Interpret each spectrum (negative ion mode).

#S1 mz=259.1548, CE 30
57.0346 13.04 [C3H5O-]
59.0139 63.09 [C2H3O2-]
73.0293 16.91 [C3H5O2-]
87.0086 100.00 [C3H3O3-]
99.0448 25.71 [C5H7O2-]
111.0814 17.32 [C7H11O-]
139.8827 11.48
205.9580 12.14
259.1553 42.33 [precursor]
Interpretation: Composition C13H23O5-; not identified further. It comes off at 284 s.

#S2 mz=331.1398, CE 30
59.0138 100.00 [C2H3O2-]
87.0088 10.61 [C3H3O3-]
271.1192 19.32 [C13H19O6-]
303.0555 7.20
307.9469 8.11
Interpretation: Composition C15H23O8-; not identified further. It comes off at 290 s.

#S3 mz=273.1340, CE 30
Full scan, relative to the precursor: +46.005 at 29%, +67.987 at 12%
57.0345 14.98 [C3H5O-]
59.0138 47.92 [C2H3O2-]
78.0507 7.35
87.0086 100.00 [C3H3O3-]
97.0661 14.39 [C6H9O-]
125.0608 10.94 [C7H9O2-]
125.0979 12.70 [C8H13O-]
169.0869 18.87 [C9H13O3-]
213.0769 60.30 [C10H13O5-]
273.1351 65.62 [precursor]
Interpretation: Composition C13H21O6-; not identified further. It comes off at 292 s.

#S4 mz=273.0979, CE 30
57.0346 44.75 [C3H5O-]
59.0138 88.05 [C2H3O2-]
68.8941 29.87
87.0089 66.35 [C3H3O3-]
213.0777 100.00 [C10H13O5-]
266.9545 27.63
273.0981 71.84 [precursor]
Interpretation: Composition C12H17O7-; not identified further. It comes off at 285 s.

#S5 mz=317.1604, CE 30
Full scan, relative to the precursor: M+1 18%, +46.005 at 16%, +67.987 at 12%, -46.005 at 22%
57.0347 19.19 [C3H5O-]
59.0139 100.00 [C2H3O2-]
87.0087 34.57 [C3H3O3-]
99.0453 46.02 [C5H7O2-]
108.8746 15.37
113.0609 20.83 [C6H9O2-]
243.1643 16.08
317.1600 32.79 [precursor]
Interpretation: Composition C15H25O7-; not identified further. It comes off at 286 s.

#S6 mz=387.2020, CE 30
59.0139 100.00 [C2H3O2-]
99.0460 16.50 [C5H7O2-]
148.1722 14.67
300.8198 15.76
387.2041 22.94 [precursor]
Interpretation: Composition C19H31O8-; not identified further. It comes off at 284 s.

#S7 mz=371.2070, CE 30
59.0140 100.00 [C2H3O2-]
63.9921 34.11
87.0091 44.60 [C3H3O3-]
97.0665 32.96 [C6H9O-]
371.2096 52.25 [precursor]
Interpretation: Composition C19H31O7-; not identified further. It comes off at 289 s.

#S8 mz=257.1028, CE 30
87.0084 60.02 [C3H3O3-]
153.0921 100.00 [C9H13O2-]
257.1028 87.71 [precursor]
Interpretation: Composition C12H17O6-; not identified further. It comes off at 290 s.

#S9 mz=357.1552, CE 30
54.0815 24.16
59.0138 100.00 [C2H3O2-]
61.0055 26.59
87.0087 52.44 [C3H3O3-]
143.0721 58.59 [C7H11O3-]
175.1312 25.49
333.2680 25.61
Interpretation: Composition C17H25O8-; not identified further. It comes off at 290 s.

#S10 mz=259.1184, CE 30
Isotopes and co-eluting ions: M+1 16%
57.0346 16.02 [C3H5O-]
59.0138 45.07 [C2H3O2-]
73.0294 12.26 [C3H5O2-]
87.0086 81.98 [C3H3O3-]
97.0658 10.38 [C6H9O-]
99.0450 23.16 [C5H7O2-]
111.0815 10.67 [C7H11O-]
113.0606 10.66 [C6H9O2-]
143.0713 13.98 [C7H11O3-]
259.1191 100.00 [precursor]
Interpretation: Composition C12H19O6-; not identified further. It comes off at 291 s.

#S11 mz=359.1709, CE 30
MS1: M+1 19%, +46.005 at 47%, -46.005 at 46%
59.0138 100.00 [C2H3O2-]
87.0087 11.11 [C3H3O3-]
112.0705 10.66
176.8299 8.69
Interpretation: Composition C17H27O8-; not identified further. It comes off at 286 s.

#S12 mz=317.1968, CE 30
57.0346 20.48 [C3H5O-]
59.0138 100.00 [C2H3O2-]
87.0089 51.95 [C3H3O3-]
87.0451 16.33 [C4H7O2-]
97.9856 14.93
99.0452 59.72 [C5H7O2-]
100.9327 16.50
113.0607 22.71 [C6H9O2-]
190.8056 16.46
257.1378 20.61
Interpretation: Composition C16H29O6-; not identified further. It comes off at 290 s.

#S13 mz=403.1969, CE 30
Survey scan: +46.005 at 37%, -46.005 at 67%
57.0344 23.55 [C3H5O-]
59.0138 100.00 [C2H3O2-]
87.0085 17.76 [C3H3O3-]
87.0156 15.41
97.0658 26.93 [C6H9O-]
113.0608 17.72 [C6H9O2-]
210.8074 16.22
304.9409 16.52
321.0649 16.43
403.1970 27.15 [precursor]
Interpretation: Composition C19H31O9-; not identified further. It comes off at 293 s.

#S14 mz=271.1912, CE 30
59.0139 66.77 [C2H3O2-]
73.0297 34.75 [C3H5O2-]
87.0089 76.89 [C3H3O3-]
169.8430 31.29
181.2257 28.85
183.1035 40.99 [C10H15O3-]
227.1291 30.03 [C12H19O4-]
271.1920 100.00 [precursor]
Interpretation: Composition C15H27O4-; not identified further. It comes off at 290 s.

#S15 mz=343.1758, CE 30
59.0137 100.00 [C2H3O2-]
87.0088 43.02 [C3H3O3-]
282.0518 19.87
Interpretation: Composition C17H27O7-; not identified further. It comes off at 290 s.

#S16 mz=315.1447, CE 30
59.0138 100.00 [C2H3O2-]
87.0090 46.88 [C3H3O3-]
91.0221 56.93
97.0659 21.00 [C6H9O-]
136.9561 14.84
255.2329 38.35
315.1429 25.12 [precursor]
Interpretation: Composition C15H23O7-; not identified further. This ion alone may not settle the call. It comes off at 283 s.

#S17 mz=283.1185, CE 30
57.0347 81.98 [C3H5O-]
83.0501 100.00 [C5H7O-]
233.7856 56.68
239.1644 55.89
Interpretation: Composition C14H19O6-; not identified further. It comes off at 291 s.

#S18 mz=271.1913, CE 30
59.0141 46.14 [C2H3O2-]
63.0632 34.35
73.0289 38.15 [C3H5O2-]
87.0087 71.19 [C3H3O3-]
113.9102 38.78
150.9587 34.92
183.1040 50.54
227.1292 62.69 [C12H19O4-]
271.1927 100.00 [precursor]
Interpretation: Composition C15H27O4-; not identified further. It comes off at 283 s.

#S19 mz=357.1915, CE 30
59.0137 100.00 [C2H3O2-]
87.0090 85.89 [C3H3O3-]
143.0710 43.68 [C7H11O3-]
272.0399 31.40
272.7782 33.30
332.2034 29.52
357.1901 58.20 [precursor]
Interpretation: Composition C18H29O7-; not identified further. It comes off at 287 s.

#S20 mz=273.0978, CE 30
59.0140 82.11 [C2H3O2-]
87.0085 100.00 [C3H3O3-]
99.0455 15.24 [C5H7O2-]
103.0173 14.67
113.0606 19.37 [C6H9O2-]
213.0773 99.73 [C10H13O5-]
273.0977 61.82 [precursor]
Interpretation: Composition C12H17O7-; not identified further. It comes off at 291 s.

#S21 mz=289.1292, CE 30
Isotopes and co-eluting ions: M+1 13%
59.0138 100.00 [C2H3O2-]
79.9470 9.83
89.0802 10.91
95.0503 10.11 [C6H7O-]
97.0657 17.59 [C6H9O-]
113.0604 11.32 [C6H9O2-]
174.1228 8.84
289.1292 13.15 [precursor]
Interpretation: Composition C13H21O7-; not identified further. It comes off at 283 s.

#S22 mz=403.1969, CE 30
59.0138 100.00 [C2H3O2-]
92.8713 7.11
97.0658 9.08 [C6H9O-]
113.0608 8.00 [C6H9O2-]
227.7879 7.53
Interpretation: Composition C19H31O9-; not identified further. It comes off at 287 s.

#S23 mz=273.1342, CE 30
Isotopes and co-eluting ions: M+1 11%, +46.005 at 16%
57.0346 18.44 [C3H5O-]
59.0138 92.14 [C2H3O2-]
87.0086 48.19 [C3H3O3-]
97.0658 11.29 [C6H9O-]
99.0449 11.29 [C5H7O2-]
113.0607 13.84 [C6H9O2-]
143.0715 11.82 [C7H11O3-]
169.0870 19.27 [C9H13O3-]
213.0768 87.06 [C10H13O5-]
273.1353 100.00 [precursor]
Interpretation: Composition C13H21O6-; not identified further. It comes off at 286 s.

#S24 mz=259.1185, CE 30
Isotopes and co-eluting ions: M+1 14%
57.0346 17.32 [C3H5O-]
59.0138 56.10 [C2H3O2-]
73.0293 14.21 [C3H5O2-]
87.0086 94.58 [C3H3O3-]
99.0450 22.35 [C5H7O2-]
111.0814 12.66 [C7H11O-]
113.0608 9.97 [C6H9O2-]
127.0400 7.81 [C6H7O3-]
143.0712 18.07 [C7H11O3-]
259.1192 100.00 [precursor]
Interpretation: Composition C12H19O6-; not identified further. It comes off at 285 s.

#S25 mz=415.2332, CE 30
59.0138 100.00 [C2H3O2-]
87.0087 34.28 [C3H3O3-]
91.8981 17.16
143.0715 23.83 [C7H11O3-]
Interpretation: Composition C21H35O8-; not identified further. It comes off at 287 s.

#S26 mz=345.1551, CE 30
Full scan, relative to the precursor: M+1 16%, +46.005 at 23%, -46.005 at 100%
59.0137 100.00 [C2H3O2-]
87.0088 33.84 [C3H3O3-]
113.0609 24.57 [C6H9O2-]
133.9249 17.30
149.0513 18.43
345.1558 38.11 [precursor]
Interpretation: Composition C16H25O8-; not identified further. It comes off at 286 s.

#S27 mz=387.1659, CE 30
59.0138 100.00 [C2H3O2-]
61.0182 4.67
87.0086 4.85 [C3H3O3-]
99.0452 5.47 [C5H7O2-]
143.0720 5.37 [C7H11O3-]
364.1543 4.28
Interpretation: Composition C18H27O9-; not identified further. It comes off at 293 s.

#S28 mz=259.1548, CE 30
57.0348 14.31 [C3H5O-]
59.0139 49.68 [C2H3O2-]
73.0297 15.96 [C3H5O2-]
87.0086 100.00 [C3H3O3-]
97.0666 18.20 [C6H9O-]
99.0452 23.99 [C5H7O2-]
143.0715 23.00 [C7H11O3-]
199.0730 15.13
234.0518 15.57
259.1553 44.76 [precursor]
Interpretation: Composition C13H23O5-; not identified further. It comes off at 290 s.

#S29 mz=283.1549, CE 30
57.0345 51.66 [C3H5O-]
59.0139 45.21 [C2H3O2-]
83.0500 84.40 [C5H7O-]
202.7861 42.67
239.2008 53.42
283.1552 100.00 [precursor]
Interpretation: Composition C15H23O5-; not identified further. It comes off at 284 s.
Possible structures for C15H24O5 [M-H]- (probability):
Dihydroartemisinin, CC1CCC2C(C)C(O)OC3OC4(C)CCC1C32OO4 0.14
not listed 0.86

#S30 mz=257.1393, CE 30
57.0345 28.18 [C3H5O-]
87.0085 63.34 [C3H3O3-]
125.0603 26.98 [C7H9O2-]
153.0926 50.24 [C9H13O2-]
195.1021 27.47 [C11H15O3-]
240.9634 23.11
257.1404 100.00 [precursor]
Interpretation: Composition C13H21O5-; not identified further. It comes off at 291 s.

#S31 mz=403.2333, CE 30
57.0346 13.75 [C3H5O-]
59.0138 100.00 [C2H3O2-]
87.0090 19.23 [C3H3O3-]
196.1060 12.77
Interpretation: Composition C20H35O8-; not identified further. It comes off at 290 s.

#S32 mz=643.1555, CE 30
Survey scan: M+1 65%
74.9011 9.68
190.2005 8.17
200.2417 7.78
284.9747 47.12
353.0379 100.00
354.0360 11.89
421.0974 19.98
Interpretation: No annotation. It comes off at 284 s.

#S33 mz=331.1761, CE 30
52.9237 7.94
59.0138 100.00 [C2H3O2-]
87.0089 19.89 [C3H3O3-]
97.0651 7.58 [C6H9O-]
113.0603 9.33 [C6H9O2-]
201.2571 7.54
271.1190 12.79 [C13H19O6-]
289.8703 8.12
320.7603 7.51
331.1800 15.55 [precursor]
Interpretation: Composition C16H27O7-; not identified further. It comes off at 292 s.

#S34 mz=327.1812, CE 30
59.0139 100.00 [C2H3O2-]
75.0744 33.91
87.0085 42.31 [C3H3O3-]
91.1094 37.29
Interpretation: Composition C17H27O6-; not identified further. It comes off at 292 s.

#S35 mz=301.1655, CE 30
59.0137 100.00 [C2H3O2-]
87.0088 24.18 [C3H3O3-]
113.0603 27.08 [C6H9O2-]
301.1673 26.42 [precursor]
Interpretation: Composition C15H25O6-; not identified further. It comes off at 287 s.

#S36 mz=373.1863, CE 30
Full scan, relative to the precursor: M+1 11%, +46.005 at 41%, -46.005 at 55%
59.0138 100.00 [C2H3O2-]
87.0090 46.66 [C3H3O3-]
88.8728 17.00
111.0836 19.93
113.0614 28.81 [C6H9O2-]
118.0493 15.77
349.0800 19.14
Interpretation: Composition C18H29O8-; not identified further. It comes off at 289 s.

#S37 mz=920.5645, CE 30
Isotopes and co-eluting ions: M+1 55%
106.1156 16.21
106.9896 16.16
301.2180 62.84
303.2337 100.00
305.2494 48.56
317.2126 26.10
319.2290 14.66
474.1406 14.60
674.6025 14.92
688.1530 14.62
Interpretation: Not annotated. It comes off at 292 s.

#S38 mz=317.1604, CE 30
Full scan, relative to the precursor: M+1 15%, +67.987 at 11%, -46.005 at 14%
57.0345 32.86 [C3H5O-]
59.0137 100.00 [C2H3O2-]
73.0299 20.26 [C3H5O2-]
79.9188 16.10
87.0089 52.29 [C3H3O3-]
99.0448 90.82 [C5H7O2-]
113.0609 16.21 [C6H9O2-]
143.0721 20.46 [C7H11O3-]
256.2356 24.65
317.1614 55.71 [precursor]
Interpretation: Composition C15H25O7-; not identified further. It comes off at 292 s.

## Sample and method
Species: Caenorhabditis elegans
Mass spectrometer: Thermo Orbitrap ID-X Tribrid
Study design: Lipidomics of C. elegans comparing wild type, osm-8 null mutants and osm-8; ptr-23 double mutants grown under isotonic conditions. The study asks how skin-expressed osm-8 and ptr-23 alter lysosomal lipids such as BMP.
Method: negative mode lipidomics, C18
Medium: NGM plates with OP50, 51 mM NaCl
Time: day 1 adult
Genotype: wild type
Material: whole worms (day 1 adults)
Dataset: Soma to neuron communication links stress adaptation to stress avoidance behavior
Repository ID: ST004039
